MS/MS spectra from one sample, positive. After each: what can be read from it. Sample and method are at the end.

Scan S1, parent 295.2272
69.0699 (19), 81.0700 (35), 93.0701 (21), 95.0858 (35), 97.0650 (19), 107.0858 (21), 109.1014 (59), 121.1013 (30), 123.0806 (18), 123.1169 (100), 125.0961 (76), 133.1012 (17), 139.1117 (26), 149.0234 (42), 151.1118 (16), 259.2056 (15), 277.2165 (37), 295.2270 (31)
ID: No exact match. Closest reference: FA 18:2;O ([M+H-H2O]+ 279.2319), shifted by +15.9949 (+O). 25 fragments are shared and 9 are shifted. Ion formula C18H31O3+. The formula is firmer than the structure. Elutes at 407 s.
Peaks: m/z 69.0699 C5H9+ | m/z 81.0700 C6H9+ | m/z 93.0701 C7H9+ | m/z 95.0858 C7H11+ | m/z 97.0650 C6H9O+ | m/z 107.0858 C8H11+ | m/z 109.1014 C8H13+ | m/z 121.1013 C9H13+ | m/z 123.0806 C8H11O+ | m/z 123.1169 C9H15+ | m/z 125.0961 C8H13O+ | m/z 133.1012 C10H13+ | m/z 139.1117 C9H15O+ | m/z 151.1118 C10H15O+ | m/z 259.2056 C18H27O+ (loss of 2 H2O) | m/z 277.2165 C18H29O2+ (loss of H2O) | m/z 295.2270 C18H31O3+ precursor

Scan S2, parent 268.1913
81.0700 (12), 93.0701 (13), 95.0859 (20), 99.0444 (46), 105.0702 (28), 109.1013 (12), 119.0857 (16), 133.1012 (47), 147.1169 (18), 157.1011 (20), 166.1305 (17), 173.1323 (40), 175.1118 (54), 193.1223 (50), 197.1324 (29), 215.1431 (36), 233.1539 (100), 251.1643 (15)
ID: Likely formula C15H22O3 ([M+NH4]+, ion C15H26NO3+). Elutes at 367 s.
Peaks: m/z 81.0700 C6H9+ | m/z 93.0701 C7H9+ | m/z 95.0859 C7H11+ | m/z 99.0444 C5H7O2+ | m/z 105.0702 C8H9+ | m/z 109.1013 C8H13+ | m/z 119.0857 C9H11+ | m/z 133.1012 C10H13+ | m/z 147.1169 C11H15+ | m/z 157.1011 C12H13+ | m/z 173.1323 C13H17+ (loss of C2H9NO3) | m/z 175.1118 C12H15O+ (loss of C3H11NO2) | m/z 193.1223 C12H17O2+ (loss of C3H9NO) | m/z 197.1324 C15H17+ (loss of H9NO3) | m/z 215.1431 C15H19O+ (loss of 2 H2O + NH3) | m/z 233.1539 C15H21O2+ (loss of H2O + NH3) | m/z 251.1643 C15H23O3+ (loss of NH3)

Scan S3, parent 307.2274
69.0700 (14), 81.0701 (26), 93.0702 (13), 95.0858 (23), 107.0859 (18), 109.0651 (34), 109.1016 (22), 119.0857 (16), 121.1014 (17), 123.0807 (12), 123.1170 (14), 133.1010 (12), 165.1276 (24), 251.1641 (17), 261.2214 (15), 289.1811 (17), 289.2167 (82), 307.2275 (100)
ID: Ion formula C19H31O3+; adduct and structure open. Elutes at 381 s.
Peaks: m/z 69.0700 C5H9+ | m/z 81.0701 C6H9+ | m/z 93.0702 C7H9+ | m/z 95.0858 C7H11+ | m/z 107.0859 C8H11+ | m/z 109.0651 C7H9O+ | m/z 109.1016 C8H13+ | m/z 119.0857 C9H11+ | m/z 121.1014 C9H13+ | m/z 123.0807 C8H11O+ | m/z 123.1170 C9H15+ | m/z 133.1010 C10H13+ | m/z 165.1276 C11H17O+ | m/z 251.1641 C15H23O3+ (loss of C4H8) | m/z 261.2214 C18H29O+ (loss of CH2O2) | m/z 289.2167 C19H29O2+ (loss of H2O) | m/z 307.2275 C19H31O3+ precursor

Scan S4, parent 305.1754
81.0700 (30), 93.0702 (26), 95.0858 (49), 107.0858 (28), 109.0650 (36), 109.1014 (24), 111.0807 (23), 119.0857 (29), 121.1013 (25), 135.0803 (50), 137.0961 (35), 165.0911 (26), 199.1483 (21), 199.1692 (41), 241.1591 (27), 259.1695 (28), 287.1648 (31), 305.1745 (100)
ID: Ion formula C18H25O4+; adduct and structure open. Elutes at 364 s.
Peaks: m/z 81.0700 C6H9+ | m/z 93.0702 C7H9+ | m/z 95.0858 C7H11+ | m/z 107.0858 C8H11+ | m/z 109.0650 C7H9O+ | m/z 109.1014 C8H13+ | m/z 111.0807 C7H11O+ | m/z 119.0857 C9H11+ | m/z 121.1013 C9H13+ | m/z 135.0803 C9H11O+ | m/z 137.0961 C9H13O+ | m/z 165.0911 C10H13O2+ | m/z 199.1483 C15H19+ | m/z 241.1591 C17H21O+ (loss of CH2O2 + H2O) | m/z 259.1695 C17H23O2+ (loss of CH2O2) | m/z 287.1648 C18H23O3+ (loss of H2O) | m/z 305.1745 C18H25O4+ precursor

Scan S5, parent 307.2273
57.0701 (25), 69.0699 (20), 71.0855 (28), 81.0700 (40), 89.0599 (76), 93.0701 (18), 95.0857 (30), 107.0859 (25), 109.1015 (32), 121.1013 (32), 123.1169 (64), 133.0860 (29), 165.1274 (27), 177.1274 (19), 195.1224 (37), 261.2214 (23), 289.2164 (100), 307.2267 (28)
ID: Ion formula C19H31O3+; adduct and structure open. Elutes at 410 s.
Peaks: m/z 57.0701 C4H9+ | m/z 69.0699 C5H9+ | m/z 71.0855 C5H11+ | m/z 81.0700 C6H9+ | m/z 93.0701 C7H9+ | m/z 95.0857 C7H11+ | m/z 107.0859 C8H11+ | m/z 109.1015 C8H13+ | m/z 121.1013 C9H13+ | m/z 123.1169 C9H15+ | m/z 165.1274 C11H17O+ | m/z 177.1274 C12H17O+ | m/z 261.2214 C18H29O+ (loss of CH2O2) | m/z 289.2164 C19H29O2+ (loss of H2O) | m/z 307.2267 C19H31O3+ precursor

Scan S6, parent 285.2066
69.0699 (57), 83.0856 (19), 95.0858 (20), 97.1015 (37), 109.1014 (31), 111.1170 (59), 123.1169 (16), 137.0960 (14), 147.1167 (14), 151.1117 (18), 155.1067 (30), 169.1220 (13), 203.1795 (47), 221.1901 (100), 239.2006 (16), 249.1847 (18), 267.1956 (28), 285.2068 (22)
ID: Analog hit: Dodecanedioic acid | O=C(O)CCCCCCCCCCC(=O)O | [M+H]+ | delta +54.0470 | +C4H6. 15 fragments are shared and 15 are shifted. Likely C16H28O4, observed as [M+H]+. The formula is firmer than the structure. Elutes at 389 s.
Peaks: m/z 69.0699 C5H9+ | m/z 83.0856 C6H11+ | m/z 95.0858 C7H11+ | m/z 97.1015 C7H13+ | m/z 109.1014 C8H13+ | m/z 111.1170 C8H15+ | m/z 123.1169 C9H15+ | m/z 137.0960 C9H13O+ | m/z 147.1167 C11H15+ | m/z 151.1117 C10H15O+ | m/z 155.1067 C9H15O2+ | m/z 169.1220 C10H17O2+ | m/z 203.1795 C15H23+ (loss of CH6O4) | m/z 221.1901 C15H25O+ (loss of CH2O2 + H2O) | m/z 239.2006 C15H27O2+ (loss of CH2O2) | m/z 249.1847 C16H25O2+ (loss of 2 H2O) | m/z 267.1956 C16H27O3+ (loss of H2O) | m/z 285.2068 C16H29O4+ precursor

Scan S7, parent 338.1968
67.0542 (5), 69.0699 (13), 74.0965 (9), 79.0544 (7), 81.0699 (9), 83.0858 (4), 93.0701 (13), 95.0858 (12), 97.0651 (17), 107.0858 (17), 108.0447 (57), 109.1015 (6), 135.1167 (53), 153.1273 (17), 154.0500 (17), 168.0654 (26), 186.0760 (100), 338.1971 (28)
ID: Likely formula C18H27NO5 ([M+H]+, ion C18H28NO5+). Elutes at 392 s.
Peaks: m/z 67.0542 C5H7+ | m/z 69.0699 C5H9+ | m/z 74.0965 C4H12N+ | m/z 79.0544 C6H7+ | m/z 81.0699 C6H9+ | m/z 93.0701 C7H9+ | m/z 95.0858 C7H11+ | m/z 97.0651 C6H9O+ | m/z 107.0858 C8H11+ | m/z 108.0447 C6H6NO+ | m/z 109.1015 C8H13+ | m/z 135.1167 C10H15+ | m/z 153.1273 C10H17O+ | m/z 154.0500 C7H8NO3+ | m/z 168.0654 C8H10NO3+ | m/z 186.0760 C8H12NO4+ | m/z 338.1971 C18H28NO5+ precursor

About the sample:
Study organism: Cyanobacteria
Mass spectrometer: Q Exactive
Preparation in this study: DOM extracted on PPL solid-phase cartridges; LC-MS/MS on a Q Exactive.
Study design: Non-targeted LC-MS/MS of dissolved organic matter (DOM) extracted with PPL solid phase from cyanobacteria samples.
Run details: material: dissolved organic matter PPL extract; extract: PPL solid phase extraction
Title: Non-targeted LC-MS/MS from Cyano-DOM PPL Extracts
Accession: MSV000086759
